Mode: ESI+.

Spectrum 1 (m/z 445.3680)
149.0957 / 0.045 (C10H13O+)
164.0836 / 0.061
165.0908 / 0.830 (C10H13O2+)
166.0945 / 0.079
191.1077 / 0.042
203.1065 / 0.043 (C13H15O2+)
205.1227 / 0.151 (C13H17O2+)
231.1378 / 0.043 (C15H19O2+)
427.3576 / 1.000 (C29H47O2+ (H2O lost))
428.3635 / 0.739 (C29H48O2+•)
429.3674 / 0.176
What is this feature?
Ion formula C29H49O3+; adduct and structure open. (p = 1.00). Observed at 8.1 min.

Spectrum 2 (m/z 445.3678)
149.0954 / 0.053 (C10H13O+)
163.1114 / 0.041 (C11H15O+)
164.0835 / 0.086
165.0909 / 0.911 (C10H13O2+)
166.0942 / 0.098
177.0913 / 0.056 (C11H13O2+)
191.1073 / 0.053 (C12H15O2+)
203.1060 / 0.050 (C13H15O2+)
205.1227 / 0.150 (C13H17O2+)
231.1373 / 0.049 (C15H19O2+)
427.3573 / 1.000 (C29H47O2+ (H2O lost))
428.3637 / 0.771 (C29H48O2+•)
429.3674 / 0.180
445.3679 / 0.046 (C29H49O3+ (precursor))
Best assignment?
Ion formula C29H49O3+; adduct and structure open. (p = 1.00). Observed at 8.1 min.

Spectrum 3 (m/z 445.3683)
149.0962 / 0.051 (C10H13O+)
163.1119 / 0.043 (C11H15O+)
164.0817 / 0.052
165.0906 / 0.836 (C10H13O2+)
166.0945 / 0.092
177.0895 / 0.054
191.1065 / 0.043 (C12H15O2+)
203.1063 / 0.052 (C13H15O2+)
205.1220 / 0.128 (C13H17O2+)
231.1376 / 0.045 (C15H19O2+)
345.2798 / 0.044 (C23H37O2+ (C6H12O lost))
427.3577 / 1.000 (C29H47O2+ (H2O lost))
428.3640 / 0.762 (C29H48O2+•)
429.3674 / 0.168
445.3670 / 0.043 (C29H49O3+ (precursor))
What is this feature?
Ion formula C29H49O3+; adduct and structure open. (p = 1.00). Observed at 8.1 min.

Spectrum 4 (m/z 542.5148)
197.1304 / 0.035
240.2724 / 0.073
250.2515 / 0.049
252.2677 / 0.267 (C17H34N+)
253.2759 / 0.082
254.2476 / 0.071 (C16H32NO+)
256.2657 / 0.124
264.2743 / 0.035
270.2785 / 0.324 (C17H36NO+)
271.2826 / 0.034
274.2740 / 0.042 (C16H36NO2+)
284.2928 / 0.037
311.2919 / 0.035
312.2913 / 0.109
506.4923 / 0.181 (C33H64NO2+ (2 H2O lost))
507.4965 / 0.079
507.5309 / 0.034
522.4908 / 0.043
524.5046 / 0.556 (C33H66NO3+ (H2O lost))
525.5090 / 0.315
540.5372 / 0.097
542.5148 / 1.000 (C33H68NO4+ (precursor))
Annotation?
Ion C33H68NO4+, likely [M+H]+ of C33H67NO4; structure open. (p = 0.95). Observed at 9.1 min.

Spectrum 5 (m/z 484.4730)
200.2016 / 0.182 (C12H26NO+)
254.2832 / 0.044 (C17H36N+)
266.2854 / 0.191
267.2914 / 0.042
284.2950 / 0.308 (C18H38NO+)
285.3002 / 0.060
302.3076 / 0.064
448.4496 / 0.074 (C30H58NO+ (2 H2O lost))
466.4618 / 1.000 (C30H60NO2+ (H2O lost))
467.4623 / 0.298
482.4015 / 0.083
484.4713 / 0.881 (C30H62NO3+ (precursor))
Annotation?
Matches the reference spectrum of Cer 30:0;O2: C30H61NO3, ion [M+H]+. Observed at 9.1 min.

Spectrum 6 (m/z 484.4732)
200.2012 / 0.194 (C12H26NO+)
254.2831 / 0.043 (C17H36N+)
266.2846 / 0.176 (C18H36N+)
267.2895 / 0.041
284.2950 / 0.327 (C18H38NO+)
285.2967 / 0.076
302.3052 / 0.129 (C18H40NO2+ (C12H22O lost))
448.4534 / 0.048
466.4624 / 1.000 (C30H60NO2+ (H2O lost))
467.4666 / 0.253
468.4651 / 0.052
484.4718 / 0.933 (C30H62NO3+ (precursor))
Which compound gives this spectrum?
[M+H]+ of Cer 30:0;O2, C30H61NO3; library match, given at the level the spectrum supports. Observed at 9.0 min.

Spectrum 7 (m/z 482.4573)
98.9834 / 0.170
252.2678 / 0.131 (C17H34N+)
264.2688 / 1.000 (C18H34N+)
265.2702 / 0.170
282.2798 / 0.165 (C18H36NO+)
283.2824 / 0.048
446.4371 / 0.088
447.4437 / 0.044
464.4464 / 0.855 (C30H58NO2+ (H2O lost))
465.4478 / 0.218
480.4205 / 0.044
Best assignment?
ceramide; Cer 18:1;O2/12:0; C30H59NO3; [M+H]+. Observed at 8.9 min.

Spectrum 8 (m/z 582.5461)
98.9834 / 0.055
165.0922 / 0.042
177.1635 / 0.040 (C13H21+)
252.2706 / 0.088
264.2683 / 1.000 (C18H34N+)
265.2715 / 0.281
266.2745 / 0.072
282.2783 / 0.073 (C18H36NO+)
286.2157 / 0.041
546.5320 / 0.113
547.5302 / 0.061
564.5353 / 0.595 (C36H70NO3+ (H2O lost))
565.5398 / 0.304
566.5341 / 0.058
Identity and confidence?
Ion C36H72NO4+, likely [M+H]+ of C36H71NO4; structure open. Class: Sphingolipids. (p = 0.96). Observed at 8.9 min.

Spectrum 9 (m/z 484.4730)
98.9839 / 0.040
200.1998 / 0.121 (C12H26NO+)
201.2067 / 0.043
254.2873 / 0.048
255.2881 / 0.047
266.2840 / 0.236 (C18H36N+)
284.2958 / 0.365
285.3002 / 0.101
302.3065 / 0.121
448.4497 / 0.087 (C30H58NO+ (2 H2O lost))
466.4614 / 1.000 (C30H60NO2+ (H2O lost))
467.4640 / 0.253
468.4714 / 0.058
482.4017 / 0.072
484.4713 / 0.945 (C30H62NO3+ (precursor))
Annotation?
Cer 30:0;O2, C30H61NO3, [M+H]+ (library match). Observed at 9.0 min.

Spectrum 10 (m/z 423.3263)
81.0695 / 0.335 (C6H9+)
95.0848 / 0.146 (C7H11+)
98.9819 / 0.077
109.1013 / 0.123 (C8H13+)
121.1009 / 0.113 (C9H13+)
123.1171 / 0.096 (C9H15+)
135.1176 / 0.082 (C10H15+)
137.0949 / 0.056
137.1324 / 0.210 (C10H17+)
147.1170 / 0.061 (C11H15+)
149.1337 / 0.114
163.1475 / 0.059 (C12H19+)
165.0910 / 1.000 (C10H13O2+)
166.0953 / 0.094
177.0900 / 0.052 (C11H13O2+)
203.1066 / 0.076 (C13H15O2+)
203.1817 / 0.055
205.1216 / 0.202 (C13H17O2+)
231.1372 / 0.100 (C15H19O2+ (C14H24 lost))
341.2529 / 0.053
421.3413 / 0.049
423.3271 / 0.184 (C29H43O2+ (precursor))
Which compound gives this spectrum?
Tentative composition C29H43O2+. (p = 0.69). Observed at 8.8 min.

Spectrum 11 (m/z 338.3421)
81.0683 / 0.041
83.0856 / 0.057 (C6H11+)
95.0850 / 0.042 (C7H11+)
97.0643 / 0.031 (C6H9O+)
97.0998 / 0.071
100.0739 / 0.030
107.0850 / 0.024 (C8H11+)
109.0997 / 0.024
111.1170 / 0.053 (C8H15+)
114.0904 / 0.043 (C6H12NO+)
125.0965 / 0.023 (C8H13O+)
125.1348 / 0.036
128.1072 / 0.042 (C7H14NO+)
135.1159 / 0.048 (C10H15+)
142.1238 / 0.030
149.1323 / 0.035 (C11H17+ (C11H27NO lost))
156.1382 / 0.022 (C9H18NO+ (C13H26 lost))
184.1711 / 0.031
303.3056 / 0.051 (C22H39+ (H2O + NH3 lost))
321.3148 / 0.182 (C22H41O+ (NH3 lost))
322.3195 / 0.032
338.3423 / 1.000 (C22H44NO+ (precursor))
What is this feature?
Ion C22H44NO+, likely [M+H]+ of C22H43NO; structure open. Class: Fatty Acyls. (p = 0.97). Observed at 8.4 min.

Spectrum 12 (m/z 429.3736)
137.0945 / 0.018
149.0958 / 0.042 (C10H13O+)
163.1116 / 0.051 (C11H15O+)
165.0909 / 0.357 (C10H13O2+)
166.0980 / 0.031
167.0704 / 0.023
175.0742 / 0.016 (C11H11O2+)
175.1119 / 0.028 (C12H15O+)
177.0907 / 0.059 (C11H13O2+)
187.1112 / 0.019 (C13H15O+)
191.1061 / 0.059 (C12H15O2+)
205.1234 / 0.068
219.1413 / 0.028
233.1547 / 0.021
275.2012 / 0.018 (C18H27O2+ (C11H22 lost))
303.2317 / 0.017 (C20H31O2+ (C9H18 lost))
427.3113 / 0.017
427.3527 / 0.024
429.3727 / 1.000 (C29H49O2+ (precursor))
Annotation?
Ion formula C29H49O2+; adduct and structure open. Class: Prenol lipids. (p = 0.99). Observed at 9.2 min.
Structure candidates, most likely first: Cc1c(C)c2c(c(C)c1O)C=CC(C)(CCCC(C)CCCC(C)CCCC(C)C)O2 as [M+H]+ (12%) | Tocopherylquinone, CC1=C(C)C(=O)C(CCC(C)(O)CCCC(C)CCCC(C)CCCC(C)C)=C(C)C1=O as [M+H-H2O]+ (9%) | Cc1c(C)c2c(c(C)c1O)CCC(C)(CCCC(C)CCCC(C)CCCC(C)(C)O)O2 as [M+H-H2O]+ (4%) | 13-hydroxy-alpha-tocopherol, Cc1c(C)c2c(c(C)c1O)CCC(C)(CCCC(C)CCCC(C)CCCC(C)CO)O2 as [M+H-H2O]+ (3%) | something else (72%)

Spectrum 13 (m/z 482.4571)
98.9842 / 0.162
236.2366 / 0.056 (C16H30N+)
252.2655 / 0.070
253.2734 / 0.047
264.2690 / 1.000 (C18H34N+)
265.2748 / 0.165
282.2779 / 0.087 (C18H36NO+)
446.4340 / 0.079 (C30H56NO+ (2 H2O lost))
464.4468 / 0.377 (C30H58NO2+ (H2O lost))
465.4502 / 0.117
Best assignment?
ceramide; Cer 18:1;O2/12:0; C30H59NO3; [M+H]+. Observed at 8.8 min.

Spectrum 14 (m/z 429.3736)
137.0963 / 0.030 (C9H13O+)
149.0956 / 0.039 (C10H13O+)
163.1119 / 0.107 (C11H15O+)
165.0905 / 0.702 (C10H13O2+)
166.0928 / 0.052
167.0703 / 0.046
175.1143 / 0.035
177.0887 / 0.097
179.1062 / 0.061 (C11H15O2+)
191.1070 / 0.061 (C12H15O2+)
205.1214 / 0.070 (C13H17O2+)
219.1404 / 0.084
411.3675 / 0.031
427.3031 / 0.048
427.3538 / 0.072
429.3727 / 1.000 (C29H49O2+ (precursor))
Identity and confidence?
Ion formula C29H49O2+; adduct and structure open. Class: Prenol lipids. (p = 0.99). Observed at 9.3 min.
Structure candidates, most likely first: Cc1c(C)c2c(c(C)c1O)C=CC(C)(CCCC(C)CCCC(C)CCCC(C)C)O2 as [M+H]+ (12%) | Tocopherylquinone, CC1=C(C)C(=O)C(CCC(C)(O)CCCC(C)CCCC(C)CCCC(C)C)=C(C)C1=O as [M+H-H2O]+ (9%) | Cc1c(C)c2c(c(C)c1O)CCC(C)(CCCC(C)CCCC(C)CCCC(C)(C)O)O2 as [M+H-H2O]+ (4%) | 13-hydroxy-alpha-tocopherol, Cc1c(C)c2c(c(C)c1O)CCC(C)(CCCC(C)CCCC(C)CCCC(C)CO)O2 as [M+H-H2O]+ (3%) | something else (72%)

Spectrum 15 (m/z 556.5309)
124.0860 / 0.038
240.2704 / 0.022
252.2696 / 0.097
253.2712 / 0.019
268.2659 / 0.034
270.2792 / 0.215 (C17H36NO+)
271.2815 / 0.034
288.2897 / 0.029 (C17H38NO2+)
520.5090 / 0.107 (C34H66NO2+ (2 H2O lost))
521.5095 / 0.030
538.5196 / 0.454 (C34H68NO3+ (H2O lost))
539.5248 / 0.177
540.5270 / 0.032
556.5307 / 1.000 (C34H70NO4+ (precursor))
Identity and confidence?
Ion C34H70NO4+, likely [M+H]+ of C34H69NO4; structure open. (p = 0.99). Observed at 9.3 min.

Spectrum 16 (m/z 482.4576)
98.9828 / 0.082
252.2697 / 0.089
264.2696 / 1.000
265.2726 / 0.184
282.2788 / 0.117 (C18H36NO+)
446.4382 / 0.082
464.4476 / 0.649 (C30H58NO2+ (H2O lost))
465.4496 / 0.211
Which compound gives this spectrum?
Head-group and chain ions give ceramide: Cer 18:1;O2/12:0, C30H59NO3, [M+H]+. Observed at 8.8 min.

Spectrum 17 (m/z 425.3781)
81.0690 / 0.128 (C6H9+)
95.0826 / 0.197
109.0993 / 0.097
121.1005 / 0.157 (C9H13+)
123.1161 / 0.093 (C9H15+)
131.1175 / 0.100
133.1018 / 0.132
135.1158 / 0.252 (C10H15+)
145.1021 / 0.117
149.1321 / 0.191 (C11H17+)
159.1146 / 0.160
163.1488 / 0.163 (C12H19+)
177.1611 / 0.231
188.1604 / 0.088
189.1641 / 0.235 (C14H21+)
217.1966 / 0.144
231.2098 / 0.113 (C17H27+ (C13H22O lost))
243.2128 / 0.089
407.3682 / 0.163 (C30H47+ (H2O lost))
408.3726 / 0.097
410.3970 / 0.128
425.3771 / 1.000 (C30H49O+ (precursor))
Annotation?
Ion formula C30H49O+; adduct and structure open. (p = 1.00). Observed at 8.1 min.

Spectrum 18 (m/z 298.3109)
81.0650 / 0.011
84.0798 / 0.022 (C5H10N+)
85.1050 / 0.013
95.0841 / 0.022
116.1039 / 0.015
181.1628 / 0.011
197.0668 / 0.011
219.1205 / 0.011
256.2638 / 0.243 (C16H34NO+ (C3H6 lost))
257.2692 / 0.044
258.2699 / 0.011
280.2992 / 0.010 (C19H38N+ (H2O lost))
282.3165 / 0.020
283.9311 / 0.014
298.3112 / 1.000 (C19H40NO+ (precursor))
What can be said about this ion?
Ion C19H40NO+, likely [M+H]+ of C19H39NO; structure open. (p = 0.94). Observed at 8.0 min.
Structure candidates for C19H39NO [M+H]+, most likely first: Hexadecanoic acid propylamide, CCCCCCCCCCCCCCCC(=O)NCCC (15%) | Palmitoylisopropylamide, CCCCCCCCCCCCCCCC(=O)NC(C)C (4%) | something else (81%)

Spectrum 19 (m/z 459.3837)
81.0700 / 0.063 (C6H9+)
95.0854 / 0.068 (C7H11+)
107.0885 / 0.060
109.1007 / 0.201 (C8H13+)
123.1174 / 0.069 (C9H15+)
135.1144 / 0.109
149.1316 / 0.200 (C11H17+)
161.1333 / 0.056
163.1478 / 0.130 (C12H19+)
175.1481 / 0.102 (C13H19+)
177.1623 / 0.080
189.1605 / 0.059
193.1594 / 0.072 (C13H21O+)
211.1686 / 0.114 (C13H23O2+)
283.2433 / 0.070
301.2518 / 0.073 (C21H33O+ (C9H18O2 lost))
423.3652 / 0.312
424.3674 / 0.123
441.3720 / 1.000 (C30H49O2+ (H2O lost))
442.3759 / 0.286
456.4171 / 0.071
459.3843 / 0.351 (C30H51O3+ (precursor))
What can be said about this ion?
Ion C30H51O3+, likely [M+H]+ of C30H50O3; structure open. (p = 0.93). Observed at 8.3 min.

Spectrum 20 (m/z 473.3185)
249.0678 / 0.270 (C13H14O3P+)
250.0702 / 0.047
305.1308 / 0.359 (C17H22O3P+ (C12H24 lost))
306.1346 / 0.043
361.1927 / 0.669 (C21H30O3P+ (C8H16 lost))
362.1974 / 0.146
417.2551 / 0.617 (C25H38O3P+ (C4H8 lost))
418.2607 / 0.122
471.3305 / 0.032
473.3179 / 1.000 (C29H46O3P+ (precursor))
Best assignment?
Ion C29H46O3P+, likely [M+H]+ of C29H45O3P; structure open. (p = 0.93). Observed at 8.4 min.
Structure candidates for C29H45O3P [M+H]+, most likely first: CC(C)(C)c1ccc(OP(C)(=O)Oc2ccc(C(C)(C)C)cc2C(C)(C)C)c(C(C)(C)C)c1 (25%) | bis(2,4-ditert-butylphenyl) methyl phosphite, COP(Oc1ccc(C(C)(C)C)cc1C(C)(C)C)Oc1ccc(C(C)(C)C)cc1C(C)(C)C (14%) | Cc1cc(C(C)(C)C)c(OP(O)Oc2ccc(C(C)(C)C)cc2C(C)(C)C)c(C(C)(C)C)c1 (11%) | something else (50%)

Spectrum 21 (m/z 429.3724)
85.0284 / 0.025 (C4H5O2+)
85.1015 / 0.031 (C6H13+)
137.0961 / 0.025 (C9H13O+)
149.0960 / 0.052 (C10H13O+)
151.0744 / 0.030 (C9H11O2+)
163.1121 / 0.068 (C11H15O+)
164.0843 / 0.028
165.0910 / 0.474 (C10H13O2+)
166.0944 / 0.044
167.0700 / 0.059
175.1129 / 0.035
177.0892 / 0.089
187.1072 / 0.026
189.1257 / 0.023
190.1022 / 0.040
191.1091 / 0.044
203.1074 / 0.026 (C13H15O2+)
205.1230 / 0.070 (C13H17O2+)
219.1377 / 0.048 (C14H19O2+)
233.1511 / 0.047
427.3563 / 0.045
429.3728 / 1.000 (C29H49O2+ (precursor))
Best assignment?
Ion formula C29H49O2+; adduct and structure open. (p = 0.98). Observed at 9.3 min.
Structure candidates for C29H48O2 [M+H]+, most likely first: Cc1c(C)c2c(c(C)c1O)CCC(C)(C=CCC(C)CCCC(C)CCCC(C)C)O2 (26%) | something else (74%)

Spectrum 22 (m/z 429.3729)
149.0962 / 0.032 (C10H13O+)
163.1113 / 0.064 (C11H15O+)
165.0908 / 0.354 (C10H13O2+)
166.0937 / 0.039
167.0686 / 0.026
175.1117 / 0.020 (C12H15O+)
177.0905 / 0.045 (C11H13O2+)
191.1067 / 0.050 (C12H15O2+)
205.1231 / 0.058
219.1358 / 0.037
233.1541 / 0.022 (C15H21O2+ (C14H28 lost))
289.2147 / 0.016 (C19H29O2+ (C10H20 lost))
411.3613 / 0.019 (C29H47O+ (H2O lost))
429.3730 / 1.000 (C29H49O2+ (precursor))
Which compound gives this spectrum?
Ion formula C29H49O2+; adduct and structure open. Class: Prenol lipids. (p = 0.99). Observed at 9.2 min.

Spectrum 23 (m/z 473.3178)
249.0681 / 0.447 (C13H14O3P+)
250.0693 / 0.068
305.1313 / 0.530
306.1324 / 0.077
361.1926 / 1.000 (C21H30O3P+ (C8H16 lost))
362.1987 / 0.307
417.2546 / 0.596 (C25H38O3P+ (C4H8 lost))
418.2561 / 0.169
473.3175 / 0.861 (C29H46O3P+ (precursor))
What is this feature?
Ion C29H46O3P+, likely [M+H]+ of C29H45O3P; structure open. Class: Benzene and substituted derivatives. (p = 0.93). Observed at 8.4 min.
Structure candidates for C29H45O3P [M+H]+, most likely first: CC(C)(C)c1ccc(OP(C)(=O)Oc2ccc(C(C)(C)C)cc2C(C)(C)C)c(C(C)(C)C)c1 (25%) | bis(2,4-ditert-butylphenyl) methyl phosphite, COP(Oc1ccc(C(C)(C)C)cc1C(C)(C)C)Oc1ccc(C(C)(C)C)cc1C(C)(C)C (14%) | Cc1cc(C(C)(C)C)c(OP(O)Oc2ccc(C(C)(C)C)cc2C(C)(C)C)c(C(C)(C)C)c1 (11%) | something else (50%)

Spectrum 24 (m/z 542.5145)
81.0697 / 0.039 (C6H9+)
95.0863 / 0.058 (C7H11+)
165.0891 / 0.029
238.2530 / 0.032 (C16H32N+)
240.2700 / 0.058
252.2690 / 0.199 (C17H34N+)
253.2686 / 0.039
256.2646 / 0.060
270.2782 / 0.288 (C17H36NO+)
271.2768 / 0.041
272.2626 / 0.028
282.2779 / 0.056 (C18H36NO+)
283.2888 / 0.031
316.2673 / 0.041
506.4975 / 0.125
507.5011 / 0.078
524.5045 / 0.586 (C33H66NO3+ (H2O lost))
525.5038 / 0.127
526.5106 / 0.036
540.4401 / 0.031
540.5370 / 0.062
542.5137 / 1.000 (C33H68NO4+ (precursor))
What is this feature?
Ion C33H68NO4+, likely [M+H]+ of C33H67NO4; structure open. (p = 0.95). Observed at 9.1 min.

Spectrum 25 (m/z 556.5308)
124.0866 / 0.062
240.2681 / 0.033 (C16H34N+)
252.2703 / 0.118
253.2718 / 0.027
268.2641 / 0.031 (C17H34NO+)
270.2785 / 0.210 (C17H36NO+)
271.2823 / 0.035
288.2897 / 0.050 (C17H38NO2+)
520.5082 / 0.100 (C34H66NO2+ (2 H2O lost))
521.5151 / 0.029
538.5192 / 0.482 (C34H68NO3+ (H2O lost))
539.5236 / 0.219
540.5223 / 0.023
556.5305 / 1.000 (C34H70NO4+ (precursor))
Best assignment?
Ion C34H70NO4+, likely [M+H]+ of C34H69NO4; structure open. Class: Sphingolipids. (p = 0.99). Observed at 9.4 min.

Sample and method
Source: Homo sapiens
Mass spectrometer: maXis impact HD
This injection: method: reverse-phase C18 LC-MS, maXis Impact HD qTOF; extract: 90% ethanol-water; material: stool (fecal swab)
Title: American Gut Phase 1 - Metabolomics
